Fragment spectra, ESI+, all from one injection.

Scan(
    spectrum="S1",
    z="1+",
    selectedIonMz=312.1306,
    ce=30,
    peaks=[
    (150.0776,100,"C6H8N5+"),
    (312.1305,60,"precursor")
]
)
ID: C12H18N5O5+; most likely C12H17N5O5 as [M+H]+. No structure assigned. Elutes at 7.5 min.
Ranked candidates for C12H17N5O5 [M+H]+: CNc1ncnc2c1ncn2C1OC(CO)C(O)C(O)C1O: 0.15; something else: 0.85

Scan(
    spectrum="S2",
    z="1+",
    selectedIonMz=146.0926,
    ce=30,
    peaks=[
    (146.0926,100,"precursor"),
    (87.0442,59,"C4H7O2+"),
    (86.0602,43,"C4H8NO+"),
    (104.0707,18,"C4H10NO2+"),
    (60.0560,17),
    (128.0820,13,"C5H10N3O+"),
    (72.0810,8,"C4H10N+"),
    (111.0554,8,"C5H7N2O+"),
    (129.0660,4,"C5H9N2O2+"),
    (82.0652,2)
]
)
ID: Putatively 4-guanidinobutanoic acid (C5H11N3O2, [M+H]+): NC(N)=NCCCC(=O)O. (Organic acids and derivatives > Carboxylic acids and derivatives). Elutes at 7.5 min.

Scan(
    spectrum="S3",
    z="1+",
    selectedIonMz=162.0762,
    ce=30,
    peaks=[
    (84.0445,100,"C4H6NO+"),
    (116.0707,91,"C5H10NO2+"),
    (130.0499,48,"C5H8NO3+"),
    (162.0763,23,"precursor"),
    (145.0496,14,"C6H9O4+"),
    (56.0498,9,"C3H6N+"),
    (144.0114,6),
    (116.0168,5),
    (102.0553,5,"C4H8NO2+")
]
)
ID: Glutamic acid gamma methyl ester, C6H11NO4, [M+H]+, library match (level 2). SMILES COC(=O)CCC(N)C(=O)O. Elutes at 7.5 min.

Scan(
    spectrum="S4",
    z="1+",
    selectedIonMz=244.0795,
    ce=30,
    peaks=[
    (244.0794,100,"precursor"),
    (226.0690,12,"C8H13NNaO5+"),
    (203.0527,12,"C6H12NaO6+"),
    (61.0176,1),
    (180.0651,1),
    (124.0370,1,"C4H7NNaO2+"),
    (61.0204,1),
    (143.0312,1,"C4H8NaO4+"),
    (73.9450,1),
    (71.0149,1)
]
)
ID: C8H15NNaO6+; most likely C8H15NO6 as [M+Na]+. No structure assigned. Elutes at 7.5 min.
Ranked candidates for C8H15NO6 [M+Na]+: N#CCC(O)C(O)C(O)C(O)C(O)CO (in silico): 0.15; N-Acetyl-D-Mannosamine, CC(=O)NC(C=O)C(O)C(O)C(O)CO: 0.13; N-acetylglucosamine, CC(=O)NC1C(O)OC(CO)C(O)C1O: 0.06; something else: 0.66

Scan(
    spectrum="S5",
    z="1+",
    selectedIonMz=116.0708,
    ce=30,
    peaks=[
    (70.0653,100,"C4H8N+"),
    (116.0708,58,"precursor"),
    (98.0603,46,"C5H8NO+"),
    (56.0499,29,"C3H6N+"),
    (57.0577,18),
    (69.0337,10,"C4H5O+"),
    (53.0389,5,"C4H5+"),
    (99.0443,4,"C5H7O2+")
]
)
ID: Ion formula C5H10NO2+; adduct and structure open. May be an in-source fragment. Elutes at 7.5 min.

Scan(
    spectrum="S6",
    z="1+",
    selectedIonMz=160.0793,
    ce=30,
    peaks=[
    (96.0809,100,"C6H10N+"),
    (160.0793,78,"precursor"),
    (69.0701,35,"C5H9+"),
    (67.0545,29,"C5H7+"),
    (95.0493,21,"C6H7O+"),
    (65.0058,20,"CH5OS+"),
    (115.0577,16,"C6H11S+"),
    (61.0110,14,"C2H5S+"),
    (79.0544,12,"C6H7+"),
    (114.0374,8,"C5H8NS+")
]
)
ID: C7H14NOS+; most likely C7H13NOS as [M+H]+. No structure assigned. Elutes at 7.5 min.
Ranked candidates for C7H13NOS [M+H]+: 6-methylsulfinylhexanenitrile, C[S+]([O-])CCCCCC#N: 0.41; 6-(methylthio)hexanenitrile oxide, CSCCCCCC#[N+][O-]: 0.09; something else: 0.50

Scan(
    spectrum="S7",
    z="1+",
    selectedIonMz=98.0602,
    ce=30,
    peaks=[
    (55.0546,100,"C4H7+"),
    (98.0602,37,"precursor"),
    (56.0135,35,"C2H2NO+"),
    (70.0654,8,"C4H8N+"),
    (55.0184,7,"C3H3O+")
]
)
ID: Ion formula C5H8NO+; adduct and structure open. May be an in-source fragment. Elutes at 7.5 min.

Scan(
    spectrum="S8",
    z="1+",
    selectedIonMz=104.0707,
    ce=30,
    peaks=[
    (87.0442,100,"C4H7O2+"),
    (86.0601,28,"C4H8NO+"),
    (69.0337,27,"C4H5O+"),
    (104.0705,7,"precursor")
]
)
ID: Ion formula C4H10NO2+; adduct and structure open. Elutes at 7.6 min.

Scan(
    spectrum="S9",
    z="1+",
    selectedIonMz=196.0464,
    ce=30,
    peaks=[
    (132.0478,100,"C5H10NOS+"),
    (87.0264,28,"C4H7S+"),
    (61.0109,8,"C2H5S+"),
    (55.0546,8,"C4H7+"),
    (71.9904,7,"C2H2NS+"),
    (128.0529,7,"C6H10NS+"),
    (130.0324,6,"C5H8NOS+"),
    (103.0578,5,"C5H11S+"),
    (89.0421,5,"C4H9S+"),
    (129.0607,5)
]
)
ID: C6H14NO2S2+; most likely C6H13NO2S2 as [M+H]+. No structure assigned. Elutes at 7.6 min.

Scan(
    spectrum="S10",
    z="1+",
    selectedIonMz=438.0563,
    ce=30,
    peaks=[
    (196.0463,100),
    (132.0479,34,"C5H10NOS+"),
    (87.0265,15,"C4H7S+"),
    (128.0530,12,"C6H10NS+"),
    (130.0322,8,"C5H8NOS+"),
    (129.0606,5)
]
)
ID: C12H23NO10S3, seen as [M+H]+. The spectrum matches Glucoraphanin, CS(=O)CCCCC(=NOS(=O)(=O)O)SC1OC(CO)C(O)C(O)C1O (MSI level 2). Elutes at 7.6 min.

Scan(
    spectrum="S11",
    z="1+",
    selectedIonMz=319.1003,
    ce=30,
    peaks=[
    (319.0999,100,"precursor"),
    (245.0634,4,"C8H14NaO7+"),
    (301.1234,2),
    (301.0846,2),
    (275.0734,2,"C9H16NaO8+"),
    (259.0798,1,"C9H16NaO7+"),
    (182.9645,1)
]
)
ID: C11H20NaO9+; most likely C11H20O9 as [M+Na]+. No structure assigned. Elutes at 7.6 min.

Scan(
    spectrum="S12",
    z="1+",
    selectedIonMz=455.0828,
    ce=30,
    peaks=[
    (196.0463,100),
    (132.0479,29,"C5H10NOS+"),
    (87.0264,12,"C4H7S+"),
    (128.0527,12,"C6H10NS+"),
    (358.1009,7),
    (130.0328,6,"C5H8NOS+"),
    (129.0616,4)
]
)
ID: Putatively Glucoraphanin (C12H23NO10S3, [M+NH4]+): CS(=O)CCCCC(=NOS(=O)(=O)O)SC1OC(CO)C(O)C(O)C1O. Elutes at 7.6 min.

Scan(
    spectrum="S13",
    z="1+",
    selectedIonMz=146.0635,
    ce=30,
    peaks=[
    (146.0636,100,"precursor"),
    (61.0110,77,"C2H5S+"),
    (82.0653,74,"C5H8N+"),
    (55.0546,67,"C4H7+"),
    (101.0421,65,"C5H9S+"),
    (87.0264,42,"C4H7S+"),
    (98.0600,41,"C5H8NO+"),
    (65.0058,25,"CH5OS+"),
    (72.0808,25,"C4H10N+"),
    (81.0336,24,"C5H5O+")
]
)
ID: Ion formula C6H12NOS+; adduct and structure open. Likely class: Sulfoxides. Elutes at 7.6 min.

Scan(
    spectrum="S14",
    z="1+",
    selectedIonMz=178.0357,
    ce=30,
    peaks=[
    (114.0373,100,"C5H8NS+"),
    (178.0356,17,"precursor"),
    (119.0527,15,"C5H11OS+"),
    (55.0546,15,"C4H7+"),
    (71.9903,14,"C2H2NS+")
]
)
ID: Putatively sulforaphane (C6H11NOS2, [M+H]+): CS(=O)CCCCN=C=S. Elutes at 7.6 min.

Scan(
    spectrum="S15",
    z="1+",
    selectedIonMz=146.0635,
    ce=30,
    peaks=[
    (146.0635,100,"precursor"),
    (55.0547,73,"C4H7+"),
    (61.0109,69,"C2H5S+"),
    (82.0652,61,"C5H8N+"),
    (87.0265,59,"C4H7S+"),
    (101.0422,53,"C5H9S+"),
    (98.0605,40,"C5H8NO+"),
    (65.0058,22,"CH5OS+"),
    (129.0372,20,"C6H9OS+"),
    (81.0335,12,"C5H5O+")
]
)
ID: Ion formula C6H12NOS+; adduct and structure open. Elutes at 7.6 min.

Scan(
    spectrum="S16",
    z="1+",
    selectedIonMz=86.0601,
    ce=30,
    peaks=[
    (69.0337,100,"C4H5O+"),
    (86.0602,33,"precursor"),
    (68.0497,6,"C4H6N+")
]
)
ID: Ion formula C4H8NO+; adduct and structure open. Elutes at 7.6 min.

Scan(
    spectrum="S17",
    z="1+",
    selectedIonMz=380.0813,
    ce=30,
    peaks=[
    (218.0282,100,"C6H13NNaO2S2+"),
    (380.0810,94,"precursor"),
    (168.0455,18),
    (184.0404,14),
    (200.0175,9,"C6H11NNaOS2+"),
    (316.0831,5,"C11H19NNaO6S+")
]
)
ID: C12H23NNaO7S2+; most likely C12H23NO7S2 as [M+Na]+. No structure assigned. Likely class: Organooxygen compounds. Elutes at 7.7 min.
Ranked candidates for C12H23NO7S2 [M+Na]+: CS(=O)CCCCC(=NO)SC1OC(CO)C(O)C(O)C1O: 0.47; something else: 0.53

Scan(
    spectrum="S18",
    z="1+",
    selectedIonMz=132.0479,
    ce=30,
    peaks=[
    (132.0479,100,"precursor"),
    (71.9904,34,"C2H2NS+"),
    (61.0109,9,"C2H5S+"),
    (55.0546,9,"C4H7+"),
    (90.0548,5),
    (72.0558,4),
    (86.0600,3,"C4H8NO+"),
    (86.0965,3),
    (72.0809,1,"C4H10N+")
]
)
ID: Ion formula C5H10NOS+; adduct and structure open. Likely class: Isothiocyanates. May be an in-source fragment. Elutes at 7.7 min.

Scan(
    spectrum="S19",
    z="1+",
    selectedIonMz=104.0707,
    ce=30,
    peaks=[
    (87.0442,100,"C4H7O2+"),
    (86.0601,27,"C4H8NO+"),
    (69.0337,24,"C4H5O+"),
    (104.0706,7,"precursor"),
    (58.0654,5,"C3H8N+")
]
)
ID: Ion formula C4H10NO2+; adduct and structure open. May be an in-source fragment. Elutes at 7.7 min.

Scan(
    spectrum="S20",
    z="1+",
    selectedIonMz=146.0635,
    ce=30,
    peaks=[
    (146.0637,100,"precursor"),
    (55.0546,91,"C4H7+"),
    (82.0654,75,"C5H8N+"),
    (87.0265,75,"C4H7S+"),
    (101.0420,70,"C5H9S+"),
    (61.0109,70,"C2H5S+"),
    (98.0601,61,"C5H8NO+"),
    (65.0058,21,"CH5OS+"),
    (75.0266,16,"C3H7S+"),
    (129.0367,14,"C6H9OS+")
]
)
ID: Ion formula C6H12NOS+; adduct and structure open. Elutes at 7.7 min.

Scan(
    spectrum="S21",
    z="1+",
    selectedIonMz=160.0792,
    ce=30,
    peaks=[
    (96.0809,100,"C6H10N+"),
    (160.0794,57,"precursor"),
    (69.0700,24,"C5H9+"),
    (67.0544,21,"C5H7+"),
    (142.0864,18),
    (95.0493,16,"C6H7O+"),
    (65.0058,15,"CH5OS+"),
    (115.0577,13,"C6H11S+"),
    (114.0915,12,"C6H12NO+"),
    (61.0109,9,"C2H5S+")
]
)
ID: C7H14NOS+; most likely C7H13NOS as [M+H]+. No structure assigned. Elutes at 7.7 min.
Ranked candidates for C7H13NOS [M+H]+: 6-methylsulfinylhexanenitrile, C[S+]([O-])CCCCCC#N: 0.61; 6-(methylthio)hexanenitrile oxide, CSCCCCCC#[N+][O-]: 0.07; something else: 0.32

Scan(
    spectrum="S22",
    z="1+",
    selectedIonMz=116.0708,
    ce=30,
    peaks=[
    (70.0653,100,"C4H8N+"),
    (116.0708,28,"precursor"),
    (74.0236,5,"C2H4NO2+")
]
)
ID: Ion formula C5H10NO2+; adduct and structure open. Likely class: Carboxylic acids and derivatives. May be an in-source fragment. Elutes at 7.7 min.

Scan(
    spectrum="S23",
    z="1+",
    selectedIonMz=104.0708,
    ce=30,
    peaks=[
    (87.0442,100,"C4H7O2+"),
    (58.0655,29,"C3H8N+"),
    (60.0811,29,"C3H10N+"),
    (69.0337,28,"C4H5O+"),
    (86.0603,25,"C4H8NO+"),
    (62.9294,17),
    (104.0709,14,"precursor")
]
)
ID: Ion formula C4H10NO2+; adduct and structure open. May be an in-source fragment. Elutes at 7.7 min.

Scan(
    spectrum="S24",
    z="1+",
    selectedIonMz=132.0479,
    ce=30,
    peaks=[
    (61.0110,100,"C2H5S+"),
    (86.0965,24),
    (132.0468,9,"precursor"),
    (72.0445,9,"C3H6NO+"),
    (73.0844,7),
    (72.0811,7,"C4H10N+"),
    (100.9503,5),
    (62.9298,5),
    (55.0412,5)
]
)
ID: Ion formula C5H10NOS+; adduct and structure open. Elutes at 7.8 min.

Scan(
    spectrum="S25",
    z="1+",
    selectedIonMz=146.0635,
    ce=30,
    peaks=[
    (146.0634,100,"precursor"),
    (55.0546,85,"C4H7+"),
    (82.0653,74,"C5H8N+"),
    (61.0109,74,"C2H5S+"),
    (87.0262,66,"C4H7S+"),
    (101.0419,66,"C5H9S+"),
    (98.0602,59,"C5H8NO+"),
    (65.0057,39,"CH5OS+"),
    (81.0336,13,"C5H5O+"),
    (70.0656,11,"C4H8N+")
]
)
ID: Ion formula C6H12NOS+; adduct and structure open. Likely class: Sulfoxides. Elutes at 7.8 min.

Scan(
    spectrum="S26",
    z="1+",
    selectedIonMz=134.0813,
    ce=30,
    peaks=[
    (98.0601,100,"C5H8NO+"),
    (74.0238,68,"C2H4NO2+"),
    (88.0758,47,"C4H10NO+"),
    (116.0713,41,"C5H10NO2+"),
    (70.0656,34,"C4H8N+"),
    (56.0501,16,"C3H6N+"),
    (55.0182,9,"C3H3O+"),
    (134.0816,7,"precursor")
]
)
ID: C5H12NO3+; most likely C5H11NO3 as [M+H]+. No structure assigned. Elutes at 7.8 min.
Ranked candidates for C5H11NO3 [M+H]+: 2-amino-4-hydroxypentanoic acid, CC(O)CC(N)C(=O)O: 0.48; CCC(O)C(N)C(=O)O: 0.05; something else: 0.47

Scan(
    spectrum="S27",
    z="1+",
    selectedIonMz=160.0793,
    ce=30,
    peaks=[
    (96.0809,100,"C6H10N+"),
    (160.0793,74,"precursor"),
    (69.0701,32,"C5H9+"),
    (67.0544,27,"C5H7+"),
    (95.0492,24,"C6H7O+"),
    (65.0058,20,"CH5OS+"),
    (115.0578,16,"C6H11S+"),
    (61.0110,13,"C2H5S+"),
    (79.0543,11,"C6H7+"),
    (142.9960,10)
]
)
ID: C7H14NOS+; most likely C7H13NOS as [M+H]+. No structure assigned. Elutes at 7.8 min.
Ranked candidates for C7H13NOS [M+H]+: 6-methylsulfinylhexanenitrile, C[S+]([O-])CCCCCC#N: 0.61; 6-(methylthio)hexanenitrile oxide, CSCCCCCC#[N+][O-]: 0.07; something else: 0.32

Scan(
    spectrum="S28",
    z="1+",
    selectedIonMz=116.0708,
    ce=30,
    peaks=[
    (70.0653,100,"C4H8N+"),
    (116.0708,26,"precursor"),
    (98.0600,4,"C5H8NO+")
]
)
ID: Ion formula C5H10NO2+; adduct and structure open. May be an in-source fragment. Elutes at 7.8 min.

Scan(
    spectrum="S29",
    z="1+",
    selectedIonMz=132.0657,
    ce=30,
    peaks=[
    (72.0445,100,"C3H6NO+"),
    (132.0657,34,"precursor"),
    (61.0109,33),
    (114.0552,29,"C5H8NO2+"),
    (84.0445,25,"C4H6NO+"),
    (85.0285,21,"C4H5O2+"),
    (60.0448,17,"C2H6NO+"),
    (56.0499,13,"C3H6N+"),
    (86.0602,11,"C4H8NO+"),
    (86.0966,7)
]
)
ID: Ion formula C5H10NO3+; adduct and structure open. Likely class: Organooxygen compounds. Elutes at 7.8 min.
Ranked candidates for C5H11NO4 [M+H-H2O]+: 3-amino-5-(hydroxymethyl)oxolane-2,4-diol, NC1C(O)OC(CO)C1O: 0.24; 3-amino-2,4,5-trihydroxypentanal, NC(C(O)C=O)C(O)CO: 0.12; 2-amino-3,4,5-trihydroxypentanal, NC(C=O)C(O)C(O)CO: 0.05; 4-amino-4-deoxy-arabinopyranose, NC1COC(O)C(O)C1O: 0.05; 5-(aminomethyl)oxolane-2,3,4-triol, NCC1OC(O)C(O)C1O: 0.03; something else: 0.51

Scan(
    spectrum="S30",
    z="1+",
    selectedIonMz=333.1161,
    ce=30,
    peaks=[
    (333.1156,100,"precursor"),
    (287.1102,18,"C11H20NaO7+"),
    (171.0628,14,"C6H12NaO4+"),
    (122.0815,7),
    (203.0526,5,"C6H12NaO6+"),
    (185.0423,4,"C6H10NaO5+"),
    (271.1150,3,"C11H20NaO6+"),
    (153.0519,2,"C6H10NaO3+"),
    (124.0757,1),
    (160.0761,1)
]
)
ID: C12H22NaO9+; most likely C12H22O9 as [M+Na]+. No structure assigned. Elutes at 7.8 min.

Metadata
Source: Arabidopsis thaliana
Mass spectrometer: Thermo Q Exactive HF hybrid Orbitrap
Method: HILIC amide, positive mode
Material: plant tissue
Dataset: Arabidopsis Nit1 knockout metabolomics
